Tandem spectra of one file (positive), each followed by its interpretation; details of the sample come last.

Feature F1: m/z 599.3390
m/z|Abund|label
70.0654|89|C4H8N+
72.0811|6|C4H10N+
84.0809|5|C5H10N+
86.0965|43|C5H12N+
129.1023|4|
141.1022|43|C7H13N2O+
157.1337|7|C8H17N2O+
169.0972|100|C8H13N2O2+
170.1013|3|
185.1286|6|C9H17N2O2+
201.1233|20|C9H17N2O3+
203.1392|15|C9H19N2O3+
229.1187|10|C10H17N2O4+
229.1537|4|
254.1861|5|C13H24N3O2+
282.1810|21|C14H24N3O3+
326.1710|12|C15H24N3O5+
371.2293|28|
397.2083|17|C18H29N4O6+
Annotation: Likely formula C27H46N6O9 ([M+H]+, ion C27H47N6O9+). Likely class: Polypeptides. Elutes at 176 s.

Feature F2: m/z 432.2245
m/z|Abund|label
70.0654|10|C4H8N+
72.0810|5|C4H10N+
86.0965|40|C5H12N+
102.0550|3|
110.0713|5|C5H8N3+
116.0706|6|C5H10NO2+
120.0808|12|C8H10N+
130.0651|6|C9H8N+
132.0808|8|C9H10N+
136.0758|4|C8H10NO+
143.1180|35|C7H15N2O+
144.0808|20|C10H10N+
159.0918|100|C10H11N2+
160.0955|4|
170.0601|10|C11H8NO+
171.1129|11|C8H15N2O2+
187.0866|7|C11H11N2O+
188.0707|5|C11H10NO2+
203.0815|5|C11H11N2O2+
243.1338|4|C11H19N2O4+
245.0921|71|C13H13N2O3+
246.0953|5|
262.1185|25|C13H16N3O3+
Annotation: Likely formula C21H29N5O5 ([M+H]+, ion C21H30N5O5+). Elutes at 177 s.

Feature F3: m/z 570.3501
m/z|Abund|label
70.0654|52|C4H8N+
72.0811|24|C4H10N+
84.0445|5|C4H6NO+
86.0965|100|C5H12N+
87.0997|3|
102.0549|7|C4H8NO2+
110.0713|8|C5H8N3+
116.0706|28|C5H10NO2+
120.0807|4|C8H10N+
129.1023|3|
136.0756|4|
173.1283|6|C8H17N2O2+
183.1492|4|C10H19N2O+
185.1649|74|C10H21N2O+
186.1679|3|
197.1285|9|C10H17N2O2+
201.1232|6|C9H17N2O3+
213.1598|68|C11H21N2O2+
214.1639|3|
215.1393|15|C10H19N2O3+
229.1189|9|C10H17N2O4+
229.1545|14|C11H21N2O3+
231.0977|8|C9H15N2O5+
243.1342|7|C11H19N2O4+
342.2027|55|C16H28N3O5+
343.2044|4|
427.2917|5|C21H39N4O5+
455.2885|5|
Annotation: Likely formula C27H47N5O8 ([M+H]+, ion C27H48N5O8+). Likely class: Carboxylic acids and derivatives. Elutes at 180 s.

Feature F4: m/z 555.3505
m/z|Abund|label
70.0655|85|C4H8N+
72.0811|9|C4H10N+
84.0445|3|
84.0809|3|
86.0966|80|C5H12N+
110.0714|6|C5H8N3+
116.0706|3|
120.0808|5|C8H10N+
169.1337|3|
183.1131|12|C9H15N2O2+
183.1494|9|C10H19N2O+
200.1393|10|C9H18N3O2+
211.1079|12|C10H15N2O3+
211.1436|6|C11H19N2O2+
215.1394|100|C10H19N2O3+
216.1426|4|
228.1346|55|C10H18N3O3+
229.1555|7|C11H21N2O3+
328.2231|5|C16H30N3O4+
341.2191|5|C16H29N4O4+
Annotation: Likely formula C26H46N6O7 ([M+H]+, ion C26H47N6O7+). Elutes at 190 s.

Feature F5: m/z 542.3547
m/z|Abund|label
70.0655|100|C4H8N+
72.0811|13|C4H10N+
84.0445|5|C4H6NO+
86.0966|75|C5H12N+
87.0999|3|
101.0710|6|C4H9N2O+
110.0714|5|C5H8N3+
116.0706|3|
120.0810|6|C8H10N+
143.1177|3|
155.0816|20|C7H11N2O2+
169.1338|4|
183.1492|4|
187.1443|13|C9H19N2O2+
197.1285|15|C10H17N2O2+
215.1393|95|C10H19N2O3+
216.1426|5|
229.1549|30|C11H21N2O3+
268.1656|6|C13H22N3O3+
310.2129|5|C16H28N3O3+
328.2233|7|C16H30N3O4+
396.2235|5|C18H30N5O5+
Annotation: Likely formula C26H47N5O7 ([M+H]+, ion C26H48N5O7+). Likely class: Polypeptides. Elutes at 196 s.

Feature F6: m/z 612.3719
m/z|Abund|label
70.0655|62|C4H8N+
72.0811|11|C4H10N+
86.0965|94|C5H12N+
127.0502|4|
144.0768|11|C5H10N3O2+
172.0717|49|C6H10N3O3+
173.1285|4|
183.1491|11|C10H19N2O+
211.1437|4|
212.1040|3|
226.1189|11|C10H16N3O3+
229.1548|77|C11H21N2O3+
230.1582|5|
257.1607|15|C11H21N4O3+
267.1450|6|
268.1288|11|C12H18N3O4+
285.1555|100|
286.1591|7|
328.2232|5|
343.1978|4|C15H27N4O5+
384.2241|17|C17H30N5O5+
Annotation: Likely formula C28H49N7O8 ([M+H]+, ion C28H50N7O8+). Elutes at 197 s.

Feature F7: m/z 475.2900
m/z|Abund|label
70.0655|65|C4H8N+
71.0687|3|
72.0811|34|C4H10N+
84.0445|3|
84.0810|5|C5H10N+
86.0965|100|C5H12N+
87.0551|5|C3H7N2O+
87.0999|8|
88.0395|3|
104.0529|3|
110.0715|4|C5H8N3+
116.0707|39|C5H10NO2+
120.0809|59|C8H10N+
132.1017|4|C6H14NO2+
133.0608|9|C4H9N2O3+
172.1156|5|
183.1494|4|C10H19N2O+
185.1649|14|C10H21N2O+
199.1807|3|
201.1235|6|C9H17N2O3+
213.1601|13|C11H21N2O2+
217.1363|16|
219.1496|28|C13H19N2O+
229.1548|17|C11H21N2O3+
231.1706|4|C11H23N2O3+
233.1659|5|C14H21N2O+
245.1300|9|
247.1445|27|C14H19N2O2+
263.1392|32|C14H19N2O3+
360.2285|4|C20H30N3O3+
Annotation: Likely formula C25H38N4O5 ([M+H]+, ion C25H39N4O5+). Elutes at 199 s.

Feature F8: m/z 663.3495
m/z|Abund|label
70.0655|100|C4H8N+
72.0811|22|C4H10N+
86.0965|26|C5H12N+
110.0715|6|C5H8N3+
120.0808|13|C8H10N+
136.0758|27|C8H10NO+
159.0914|5|C10H11N2+
171.1492|13|C9H19N2O+
188.0710|9|C11H10NO2+
199.1441|10|C10H19N2O2+
205.0974|10|C11H13N2O2+
233.1289|4|C13H17N2O2+
261.1243|3|
302.1496|79|C16H20N3O3+
303.1529|7|
465.2128|8|C25H29N4O5+
Annotation: Likely formula C35H46N6O7 ([M+H]+, ion C35H47N6O7+). Likely class: Polypeptides. Elutes at 204 s.
Structure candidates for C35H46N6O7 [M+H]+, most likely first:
0.48 Tynorphin, CC(C)C(N)C(=O)NC(C(=O)NC(Cc1ccc(O)cc1)C(=O)N1CCCC1C(=O)NC(Cc1c[nH]c2ccccc12)C(=O)O)C(C)C
0.52 none of these

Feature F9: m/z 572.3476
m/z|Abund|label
70.0655|75|C4H8N+
72.0811|12|C4H10N+
84.0446|4|
84.0810|4|C5H10N+
86.0966|61|C5H12N+
104.0529|10|C4H10NS+
110.0714|3|
120.0807|9|C8H10N+
129.1026|4|
169.1333|6|C9H17N2O+
172.1156|12|C9H18NS+
183.1499|5|C10H19N2O+
185.1647|5|C10H21N2O+
199.1807|5|C11H23N2O+
201.1238|6|C9H17N2O3+
211.1444|4|C11H19N2O2+
213.1601|5|C11H21N2O2+
215.1393|100|C10H19N2O3+
216.1437|5|
217.1372|43|C10H21N2OS+
227.1749|5|C12H23N2O2+
229.1548|5|C11H21N2O3+
245.1320|24|
328.2232|8|C16H30N3O4+
Annotation: Likely formula C27H49N5O6S ([M+H]+, ion C27H50N5O6S+). Likely class: Polypeptides. Elutes at 211 s.

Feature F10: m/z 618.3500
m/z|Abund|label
70.0655|100|C4H8N+
72.0811|11|C4H10N+
84.0445|5|C4H6NO+
84.0809|7|C5H10N+
86.0965|74|C5H12N+
87.0999|3|
102.0549|5|C4H8NO2+
110.0711|5|C5H8N3+
120.0810|17|C8H10N+
129.0661|3|
129.1022|5|
130.0655|3|
136.0760|4|
159.0919|12|C10H11N2+
177.1024|3|
187.1077|6|C8H15N2O3+
197.1285|4|C10H17N2O2+
199.1801|4|C11H23N2O+
215.1393|23|C10H19N2O3+
243.1333|15|C11H19N2O4+
263.1390|69|C14H19N2O3+
264.1413|6|
318.1798|5|
Annotation: Ion formula C31H48N5O8+; adduct and structure open. Likely class: Polypeptides. Elutes at 214 s.

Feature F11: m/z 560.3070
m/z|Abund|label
70.0655|46|C4H8N+
72.0811|17|C4H10N+
84.0445|8|C4H6NO+
84.0810|11|C5H10N+
86.0966|100|C5H12N+
87.0553|4|
102.0551|6|C4H8NO2+
110.0714|11|C5H8N3+
116.0707|4|C5H10NO2+
120.0808|19|C8H10N+
129.1022|9|
130.0649|10|C9H8N+
132.0811|8|C9H10N+
132.1020|6|C6H14NO2+
136.0757|6|C8H10NO+
141.1026|4|C7H13N2O+
144.0809|10|C10H10N+
157.1341|4|
159.0919|72|C10H11N2+
160.0950|4|
170.0601|7|C11H8NO+
173.1288|4|C8H17N2O2+
185.1286|6|C9H17N2O2+
187.0871|8|C11H11N2O+
197.1288|4|
199.1809|4|
201.1235|6|C9H17N2O3+
215.1213|5|
215.1397|10|C10H19N2O3+
229.1551|5|C11H21N2O3+
243.1351|14|C11H19N2O4+
258.1244|5|C14H16N3O2+
270.1239|4|C15H16N3O2+
272.1761|4|
301.1543|31|C17H21N2O3+
318.1814|21|C17H24N3O3+
Annotation: Likely formula C28H41N5O7 ([M+H]+, ion C28H42N5O7+). Elutes at 215 s.

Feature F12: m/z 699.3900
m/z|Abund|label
70.0655|100|C4H8N+
72.0811|27|C4H10N+
84.0446|8|C4H6NO+
84.0809|13|C5H10N+
86.0966|83|C5H12N+
102.0553|14|C4H8NO2+
110.0713|12|C5H8N3+
120.0808|13|C8H10N+
129.1028|10|
136.0758|5|C8H10NO+
183.1496|7|C10H19N2O+
187.1077|10|C8H15N2O3+
201.1057|7|
201.1232|57|C9H17N2O3+
229.1008|5|C18H13+
229.1186|31|C10H17N2O4+
229.1546|59|C11H21N2O3+
245.1131|18|
342.1857|9|C24H24NO+
358.1610|26|
358.1984|3|
Annotation: Ion formula C30H56N6NaO11+; adduct and structure open. Another ion of the same compound would help confirm this. Elutes at 217 s.

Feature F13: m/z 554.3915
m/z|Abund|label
70.0655|100|C4H8N+
72.0811|22|C4H10N+
84.0446|9|C4H6NO+
84.0810|8|C5H10N+
86.0966|88|C5H12N+
102.0550|4|
110.0716|8|C5H8N3+
120.0808|22|C8H10N+
129.1024|9|
136.0753|3|
183.1496|14|C10H19N2O+
185.1652|13|C10H21N2O+
199.1815|10|C11H23N2O+
201.1244|7|C9H17N2O3+
211.1447|9|C11H19N2O2+
213.1593|13|C11H21N2O2+
215.1391|31|C10H19N2O3+
227.1763|12|C12H23N2O2+
229.1547|55|C11H21N2O3+
342.2393|4|
Annotation: Likely formula C28H51N5O6 ([M+H]+, ion C28H52N5O6+). Likely class: Polypeptides. Elutes at 219 s.

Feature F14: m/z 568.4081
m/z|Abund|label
70.0655|76|C4H8N+
86.0965|59|C5H12N+
183.1490|4|
199.1806|32|C11H23N2O+
211.1442|3|
215.1397|4|
227.1757|28|C12H23N2O2+
229.1549|100|C11H21N2O3+
230.1577|6|
342.2391|5|C17H32N3O4+
Annotation: Likely formula C29H53N5O6 ([M+H]+, ion C29H54N5O6+). Elutes at 231 s.

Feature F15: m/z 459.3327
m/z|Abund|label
60.0561|3|
70.0655|29|C4H8N+
81.0701|3|C6H9+
91.0543|5|C7H7+
93.0698|6|C7H9+
107.0854|3|C8H11+
112.0871|13|C5H10N3+
115.0867|8|C5H11N2O+
116.0708|15|C5H10NO2+
119.0856|100|C9H11+
131.0854|6|C10H11+
135.0805|20|
158.0925|16|C6H12N3O2+
175.1192|16|C6H15N4O2+
459.3330|79|precursor
Annotation: Level 3: C26H42N4O3 | [M+H]+ | FA 20:5 amide of arginine or isomer. Belongs to N-acyl amide. Elutes at 334 s.

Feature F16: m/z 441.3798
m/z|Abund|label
53.9432|2|
57.0704|2|C4H9+
60.0561|4|
70.0655|16|C4H8N+
71.0861|2|C5H11+
86.9985|2|
94.9074|2|
112.0872|9|C5H10N3+
113.0710|3|C5H9N2O+
115.0869|11|C5H11N2O+
116.0706|21|C5H10NO2+
120.8506|2|
135.9473|2|
158.0926|34|C6H12N3O2+
175.1189|27|C6H15N4O2+
184.0744|3|
277.1832|3|
382.3321|9|C23H44NO3+
424.3546|5|C24H46N3O3+
441.3805|100|precursor
Annotation: Level 3: C24H48N4O3 | [M+H]+ | CCCCCCCCCCCCCCCCCC(=O)NC(CCCN=C(N)N)C(=O)O or isomer Chain, branch and double-bond positions are not determined. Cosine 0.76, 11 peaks. Elutes at 393 s.

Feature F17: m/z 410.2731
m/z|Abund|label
56.0499|5|C3H6N+
57.9353|4|
81.0702|7|C6H9+
104.0528|41|C4H10NS+
133.0320|31|C5H9O2S+
150.0585|100|C5H12NO2S+
197.2360|6|
362.2717|10|
Annotation: Likely formula C23H39NO3S ([M+H]+, ion C23H40NO3S+). Likely class: Carboxylic acids and derivatives. Elutes at 430 s.

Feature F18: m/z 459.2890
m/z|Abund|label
55.0549|4|C4H7+
57.0705|4|C4H9+
69.0703|6|C5H9+
70.0292|8|C3H4NO+
74.0063|5|C2H4NS+
83.0857|7|C6H11+
87.0266|5|C4H7S+
88.0393|18|C3H6NO2+
89.0597|40|
95.0856|5|C7H11+
97.1011|5|C7H13+
116.0530|17|C5H10NS+
133.0859|7|
142.0499|7|C6H8NO3+
153.1737|3|
170.0450|5|C7H8NO4+
174.0222|9|C6H8NO3S+
202.0178|9|C7H8NO4S+
220.0280|7|C7H10NO5S+
240.2690|25|C16H34N+
255.2153|16|C16H31S+
281.2297|6|C18H33S+
285.1584|4|
298.2563|100|C18H36NS+
299.2587|7|
356.2801|9|C20H38NO4+
408.0445|4|
420.3436|5|
442.2625|21|C23H40NO5S+
459.2889|83|precursor
Annotation: Ion formula C23H43N2O5S+; adduct and structure open. Elutes at 437 s.

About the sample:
Organism: Mus musculus
Instrument: Q Exactive
Preparation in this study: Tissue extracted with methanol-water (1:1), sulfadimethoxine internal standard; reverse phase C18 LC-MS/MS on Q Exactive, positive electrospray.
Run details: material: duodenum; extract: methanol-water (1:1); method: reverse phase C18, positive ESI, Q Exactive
Project: ABX 3D Mouse Plates 1-16
